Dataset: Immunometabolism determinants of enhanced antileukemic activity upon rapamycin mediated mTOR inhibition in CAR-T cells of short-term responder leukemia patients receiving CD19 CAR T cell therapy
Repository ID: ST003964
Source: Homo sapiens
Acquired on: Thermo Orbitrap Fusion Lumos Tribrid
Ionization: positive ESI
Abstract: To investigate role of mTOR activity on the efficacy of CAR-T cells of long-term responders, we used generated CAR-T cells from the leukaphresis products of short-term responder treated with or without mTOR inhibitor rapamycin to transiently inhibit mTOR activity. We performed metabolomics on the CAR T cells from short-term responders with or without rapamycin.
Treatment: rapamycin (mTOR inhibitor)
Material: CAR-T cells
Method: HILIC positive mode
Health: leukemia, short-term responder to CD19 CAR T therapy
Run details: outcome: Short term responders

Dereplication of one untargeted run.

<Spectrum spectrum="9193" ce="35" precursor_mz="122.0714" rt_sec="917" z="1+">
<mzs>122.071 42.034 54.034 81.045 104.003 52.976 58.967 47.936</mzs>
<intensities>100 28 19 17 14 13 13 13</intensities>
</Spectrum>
Ion formula C6H8N3+; adduct and structure open. Estimated probability 1.00.
Annotated peaks: m/z 42.034 C2H4N+ | m/z 54.034 C3H4N+ | m/z 81.045 C4H5N2+ | m/z 122.071 precursor

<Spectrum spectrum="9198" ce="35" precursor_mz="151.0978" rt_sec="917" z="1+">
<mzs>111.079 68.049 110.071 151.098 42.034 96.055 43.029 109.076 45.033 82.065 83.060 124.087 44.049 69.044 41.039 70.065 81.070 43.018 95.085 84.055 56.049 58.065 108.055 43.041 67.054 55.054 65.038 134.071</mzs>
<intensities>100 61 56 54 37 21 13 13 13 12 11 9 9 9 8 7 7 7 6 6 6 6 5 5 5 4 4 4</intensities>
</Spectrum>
Ion formula C7H11N4+; adduct and structure open. Estimated probability 0.99.
Annotated peaks: m/z 41.039 C3H5+ | m/z 42.034 C2H4N+ | m/z 44.049 C2H6N+ | m/z 55.054 C4H7+ | m/z 56.049 C3H6N+ | m/z 58.065 C3H8N+ | m/z 65.038 C5H5+ | m/z 67.054 C5H7+ | m/z 68.049 C4H6N+ | m/z 69.044 C3H5N2+ | m/z 70.065 C4H8N+ | m/z 82.065 C5H8N+ | m/z 83.060 C4H7N2+ | m/z 84.055 C3H6N3+ | m/z 96.055 C4H6N3+ | m/z 108.055 C5H6N3+ | m/z 109.076 C6H9N2+ | m/z 110.071 C5H8N3+ | m/z 124.087 C6H10N3+ | m/z 151.098 precursor

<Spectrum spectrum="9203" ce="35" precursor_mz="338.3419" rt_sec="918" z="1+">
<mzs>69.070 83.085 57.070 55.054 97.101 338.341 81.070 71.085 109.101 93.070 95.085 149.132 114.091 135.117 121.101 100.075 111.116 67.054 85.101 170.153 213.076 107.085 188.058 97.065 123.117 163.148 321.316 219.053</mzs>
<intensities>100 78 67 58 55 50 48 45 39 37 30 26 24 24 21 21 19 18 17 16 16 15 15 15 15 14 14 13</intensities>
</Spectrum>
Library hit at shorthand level: FA 22:1 amide | C22H43NO | [M+H]+. Compound class: fatty acid amide.
Annotated peaks: m/z 55.054 C4H7+ | m/z 57.070 C4H9+ | m/z 67.054 C5H7+ | m/z 69.070 C5H9+ | m/z 71.085 C5H11+ | m/z 81.070 C6H9+ | m/z 83.085 C6H11+ | m/z 85.101 C6H13+ | m/z 93.070 C7H9+ | m/z 95.085 C7H11+ | m/z 97.065 C6H9O+ | m/z 97.101 C7H13+ | m/z 100.075 C5H10NO+ | m/z 107.085 C8H11+ | m/z 109.101 C8H13+ | m/z 111.116 C8H15+ | m/z 114.091 C6H12NO+ | m/z 121.101 C9H13+ | m/z 123.117 C9H15+ | m/z 135.117 C10H15+ | m/z 149.132 C11H17+ | m/z 163.148 C12H19+ | m/z 338.341 precursor

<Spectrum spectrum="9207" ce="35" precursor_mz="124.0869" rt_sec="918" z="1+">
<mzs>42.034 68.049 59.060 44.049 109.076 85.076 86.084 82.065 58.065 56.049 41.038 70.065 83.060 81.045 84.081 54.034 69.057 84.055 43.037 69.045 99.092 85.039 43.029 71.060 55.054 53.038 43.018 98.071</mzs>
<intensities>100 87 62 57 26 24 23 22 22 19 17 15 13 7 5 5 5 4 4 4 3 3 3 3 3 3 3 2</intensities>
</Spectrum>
Ion formula C6H10N3+; adduct and structure open. Estimated probability 0.98.
Annotated peaks: m/z 41.038 C3H5+ | m/z 42.034 C2H4N+ | m/z 44.049 C2H6N+ | m/z 54.034 C3H4N+ | m/z 56.049 C3H6N+ | m/z 58.065 C3H8N+ | m/z 59.060 C2H7N2+ | m/z 68.049 C4H6N+ | m/z 70.065 C4H8N+ | m/z 81.045 C4H5N2+ | m/z 82.065 C5H8N+ | m/z 83.060 C4H7N2+ | m/z 84.055 C3H6N3+ | m/z 84.081 C5H10N+ | m/z 85.076 C4H9N2+

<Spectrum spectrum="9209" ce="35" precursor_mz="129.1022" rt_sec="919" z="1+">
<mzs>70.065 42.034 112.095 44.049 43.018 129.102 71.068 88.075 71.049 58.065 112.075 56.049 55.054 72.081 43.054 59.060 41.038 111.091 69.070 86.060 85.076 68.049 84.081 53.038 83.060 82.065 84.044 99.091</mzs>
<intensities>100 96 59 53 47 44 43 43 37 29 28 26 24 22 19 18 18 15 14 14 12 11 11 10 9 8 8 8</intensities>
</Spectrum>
Ion formula C6H13N2O+; adduct and structure open. Estimated probability 0.99.
Annotated peaks: m/z 41.038 C3H5+ | m/z 42.034 C2H4N+ | m/z 43.018 C2H3O+ | m/z 43.054 C3H7+ | m/z 44.049 C2H6N+ | m/z 53.038 C4H5+ | m/z 55.054 C4H7+ | m/z 56.049 C3H6N+ | m/z 58.065 C3H8N+ | m/z 59.060 C2H7N2+ | m/z 68.049 C4H6N+ | m/z 69.070 C5H9+ | m/z 70.065 C4H8N+ | m/z 71.049 C4H7O+ | m/z 72.081 C4H10N+ | m/z 82.065 C5H8N+ | m/z 83.060 C4H7N2+ | m/z 84.044 C4H6NO+ | m/z 84.081 C5H10N+ | m/z 85.076 C4H9N2+ | m/z 86.060 C4H8NO+ | m/z 88.075 C4H10NO+ | m/z 99.091 C5H11N2+ | m/z 111.091 C6H11N2+ | m/z 112.075 C6H10NO+ | m/z 129.102 precursor

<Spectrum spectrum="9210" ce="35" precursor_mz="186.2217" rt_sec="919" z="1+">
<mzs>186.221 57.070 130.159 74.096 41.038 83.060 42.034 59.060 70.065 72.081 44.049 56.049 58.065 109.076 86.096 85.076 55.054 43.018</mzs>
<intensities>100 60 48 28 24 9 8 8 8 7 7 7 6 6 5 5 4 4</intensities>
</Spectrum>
Ion formula C12H28N+; adduct and structure open. Class: Organonitrogen compounds. Estimated probability 1.00.
Annotated peaks: m/z 41.038 C3H5+ | m/z 44.049 C2H6N+ | m/z 55.054 C4H7+ | m/z 57.070 C4H9+ | m/z 58.065 C3H8N+ | m/z 72.081 C4H10N+ | m/z 74.096 C4H12N+ | m/z 86.096 C5H12N+ | m/z 130.159 C8H20N+ | m/z 186.221 precursor

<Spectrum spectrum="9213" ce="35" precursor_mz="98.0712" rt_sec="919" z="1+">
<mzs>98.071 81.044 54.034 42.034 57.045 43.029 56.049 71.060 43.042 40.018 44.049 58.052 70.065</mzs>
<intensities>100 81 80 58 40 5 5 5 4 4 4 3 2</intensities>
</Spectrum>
Ion formula C4H8N3+; adduct and structure open. Estimated probability 1.00.
Annotated peaks: m/z 40.018 C2H2N+ | m/z 42.034 C2H4N+ | m/z 44.049 C2H6N+ | m/z 54.034 C3H4N+ | m/z 56.049 C3H6N+ | m/z 57.045 C2H5N2+ | m/z 71.060 C3H7N2+ | m/z 81.044 C4H5N2+ | m/z 98.071 precursor

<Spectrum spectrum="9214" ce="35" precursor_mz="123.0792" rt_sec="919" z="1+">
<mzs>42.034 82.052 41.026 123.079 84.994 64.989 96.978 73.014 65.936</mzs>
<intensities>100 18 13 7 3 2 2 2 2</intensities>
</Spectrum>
Unassigned.

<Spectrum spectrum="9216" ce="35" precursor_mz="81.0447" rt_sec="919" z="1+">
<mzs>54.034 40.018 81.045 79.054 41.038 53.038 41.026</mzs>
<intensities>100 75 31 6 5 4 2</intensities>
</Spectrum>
Ion formula C4H5N2+; adduct and structure open. Estimated probability 1.00.
Annotated peaks: m/z 40.018 C2H2N+ | m/z 41.038 C3H5+ | m/z 54.034 C3H4N+ | m/z 81.045 precursor

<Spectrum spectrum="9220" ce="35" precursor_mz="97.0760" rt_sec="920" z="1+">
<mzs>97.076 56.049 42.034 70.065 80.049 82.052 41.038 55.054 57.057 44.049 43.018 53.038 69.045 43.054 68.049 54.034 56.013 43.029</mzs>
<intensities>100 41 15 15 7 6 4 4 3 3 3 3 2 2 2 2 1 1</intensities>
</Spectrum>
Ion formula C5H9N2+; adduct and structure open. Estimated probability 1.00.
Annotated peaks: m/z 41.038 C3H5+ | m/z 42.034 C2H4N+ | m/z 43.054 C3H7+ | m/z 44.049 C2H6N+ | m/z 53.038 C4H5+ | m/z 54.034 C3H4N+ | m/z 55.054 C4H7+ | m/z 56.049 C3H6N+ | m/z 68.049 C4H6N+ | m/z 69.045 C3H5N2+ | m/z 70.065 C4H8N+ | m/z 80.049 C5H6N+ | m/z 97.076 precursor

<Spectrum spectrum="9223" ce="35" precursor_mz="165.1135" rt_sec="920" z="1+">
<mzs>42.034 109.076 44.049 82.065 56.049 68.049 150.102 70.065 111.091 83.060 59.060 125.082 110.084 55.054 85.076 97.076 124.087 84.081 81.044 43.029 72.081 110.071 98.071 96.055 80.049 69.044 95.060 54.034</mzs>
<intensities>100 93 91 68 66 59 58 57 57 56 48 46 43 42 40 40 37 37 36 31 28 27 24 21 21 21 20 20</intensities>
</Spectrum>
Tentative composition C8H13N4+. Estimated probability 0.89.
Annotated peaks: m/z 42.034 C2H4N+ | m/z 44.049 C2H6N+ | m/z 54.034 C3H4N+ | m/z 55.054 C4H7+ | m/z 56.049 C3H6N+ | m/z 59.060 C2H7N2+ | m/z 68.049 C4H6N+ | m/z 69.044 C3H5N2+ | m/z 70.065 C4H8N+ | m/z 72.081 C4H10N+ | m/z 80.049 C5H6N+ | m/z 81.044 C4H5N2+ | m/z 82.065 C5H8N+ | m/z 83.060 C4H7N2+ | m/z 84.081 C5H10N+ | m/z 85.076 C4H9N2+ | m/z 95.060 C5H7N2+ | m/z 96.055 C4H6N3+ | m/z 97.076 C5H9N2+ | m/z 98.071 C4H8N3+ | m/z 109.076 C6H9N2+ | m/z 110.071 C5H8N3+ | m/z 111.091 C6H11N2+ | m/z 124.087 C6H10N3+ | m/z 125.082 C5H9N4+

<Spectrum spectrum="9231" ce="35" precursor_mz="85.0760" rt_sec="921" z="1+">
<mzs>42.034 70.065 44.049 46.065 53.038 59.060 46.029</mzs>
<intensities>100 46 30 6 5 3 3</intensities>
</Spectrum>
Ion formula C4H9N2+; adduct and structure open. Estimated probability 0.96.
Annotated peaks: m/z 42.034 C2H4N+ | m/z 44.049 C2H6N+ | m/z 46.065 C2H8N+

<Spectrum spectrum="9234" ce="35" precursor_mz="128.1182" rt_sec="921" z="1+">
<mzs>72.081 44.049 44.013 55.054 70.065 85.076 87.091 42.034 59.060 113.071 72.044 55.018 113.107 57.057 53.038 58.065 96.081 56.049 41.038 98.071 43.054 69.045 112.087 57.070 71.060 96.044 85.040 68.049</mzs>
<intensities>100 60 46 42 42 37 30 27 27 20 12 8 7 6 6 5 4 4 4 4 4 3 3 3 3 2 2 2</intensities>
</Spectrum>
Ion formula C6H14N3+; adduct and structure open. Estimated probability 0.95.
Ranked candidates for C6H13N3 [M+H]+: 5-methyl-3-propan-2-yl-2,3-dihydro-1H-1,2,4-triazole, CC1=NC(C(C)C)NN1 0.16 | CC1=NC(C)C(C)NN1 (in silico) 0.09 | none of these 0.75
Annotated peaks: m/z 41.038 C3H5+ | m/z 42.034 C2H4N+ | m/z 44.049 C2H6N+ | m/z 53.038 C4H5+ | m/z 55.054 C4H7+ | m/z 56.049 C3H6N+ | m/z 58.065 C3H8N+ | m/z 59.060 C2H7N2+ | m/z 70.065 C4H8N+ | m/z 72.081 C4H10N+ | m/z 85.076 C4H9N2+ | m/z 87.091 C4H11N2+ | m/z 98.071 C4H8N3+

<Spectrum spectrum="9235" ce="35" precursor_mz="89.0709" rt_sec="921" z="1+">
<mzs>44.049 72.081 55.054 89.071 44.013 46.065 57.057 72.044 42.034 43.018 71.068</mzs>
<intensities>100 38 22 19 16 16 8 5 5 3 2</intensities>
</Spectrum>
Likely formula C3H8N2O ([M+H]+, ion C3H9N2O+). Estimated probability 0.99.
Annotated peaks: m/z 42.034 C2H4N+ | m/z 44.013 CH2NO+ | m/z 44.049 C2H6N+ | m/z 46.065 C2H8N+ | m/z 72.044 C3H6NO+ | m/z 89.071 precursor

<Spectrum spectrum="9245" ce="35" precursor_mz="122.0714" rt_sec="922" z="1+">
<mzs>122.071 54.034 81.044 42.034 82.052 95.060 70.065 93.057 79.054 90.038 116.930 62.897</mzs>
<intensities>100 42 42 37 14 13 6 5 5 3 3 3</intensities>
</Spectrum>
Ion formula C6H8N3+; adduct and structure open. Estimated probability 1.00.
Annotated peaks: m/z 42.034 C2H4N+ | m/z 54.034 C3H4N+ | m/z 81.044 C4H5N2+ | m/z 95.060 C5H7N2+ | m/z 122.071 precursor

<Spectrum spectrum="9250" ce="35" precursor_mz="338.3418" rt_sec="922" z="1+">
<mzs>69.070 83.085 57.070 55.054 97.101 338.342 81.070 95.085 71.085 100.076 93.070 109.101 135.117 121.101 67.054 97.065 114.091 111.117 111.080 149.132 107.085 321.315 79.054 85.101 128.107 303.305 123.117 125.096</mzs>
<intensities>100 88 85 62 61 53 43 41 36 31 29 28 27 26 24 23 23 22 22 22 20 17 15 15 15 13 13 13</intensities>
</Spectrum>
FA 22:1 amide, C22H43NO, [M+H]+ (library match). Double-bond position and branching are not determined. (fatty acid amide).
Annotated peaks: m/z 55.054 C4H7+ | m/z 57.070 C4H9+ | m/z 67.054 C5H7+ | m/z 69.070 C5H9+ | m/z 71.085 C5H11+ | m/z 79.054 C6H7+ | m/z 81.070 C6H9+ | m/z 83.085 C6H11+ | m/z 85.101 C6H13+ | m/z 93.070 C7H9+ | m/z 95.085 C7H11+ | m/z 97.065 C6H9O+ | m/z 97.101 C7H13+ | m/z 100.076 C5H10NO+ | m/z 107.085 C8H11+ | m/z 109.101 C8H13+ | m/z 111.080 C7H11O+ | m/z 111.117 C8H15+ | m/z 114.091 C6H12NO+ | m/z 121.101 C9H13+ | m/z 123.117 C9H15+ | m/z 125.096 C8H13O+ | m/z 128.107 C7H14NO+ | m/z 135.117 C10H15+ | m/z 149.132 C11H17+ | m/z 303.305 C22H39+ | m/z 321.315 C22H41O+ | m/z 338.342 precursor

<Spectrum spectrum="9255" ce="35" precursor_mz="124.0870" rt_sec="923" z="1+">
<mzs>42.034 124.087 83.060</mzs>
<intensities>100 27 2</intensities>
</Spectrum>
Ion formula C6H10N3+; adduct and structure open. Estimated probability 0.99.
Annotated peaks: m/z 42.034 C2H4N+ | m/z 124.087 precursor

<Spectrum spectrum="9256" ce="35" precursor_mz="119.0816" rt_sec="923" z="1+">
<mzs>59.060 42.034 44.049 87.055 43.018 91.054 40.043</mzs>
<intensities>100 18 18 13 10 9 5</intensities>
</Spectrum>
Ion formula C4H11N2O2+; adduct and structure open. Estimated probability 1.00.
Annotated peaks: m/z 42.034 C2H4N+ | m/z 43.018 C2H3O+ | m/z 44.049 C2H6N+ | m/z 59.060 C2H7N2+ | m/z 87.055 C3H7N2O+

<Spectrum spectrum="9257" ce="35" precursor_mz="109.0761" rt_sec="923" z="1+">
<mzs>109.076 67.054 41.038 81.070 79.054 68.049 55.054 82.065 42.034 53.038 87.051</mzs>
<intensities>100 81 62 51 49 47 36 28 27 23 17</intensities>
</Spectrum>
Ion formula C6H9N2+; adduct and structure open. Class: Diazines. Estimated probability 1.00.
Annotated peaks: m/z 41.038 C3H5+ | m/z 42.034 C2H4N+ | m/z 53.038 C4H5+ | m/z 55.054 C4H7+ | m/z 67.054 C5H7+ | m/z 68.049 C4H6N+ | m/z 82.065 C5H8N+ | m/z 109.076 precursor
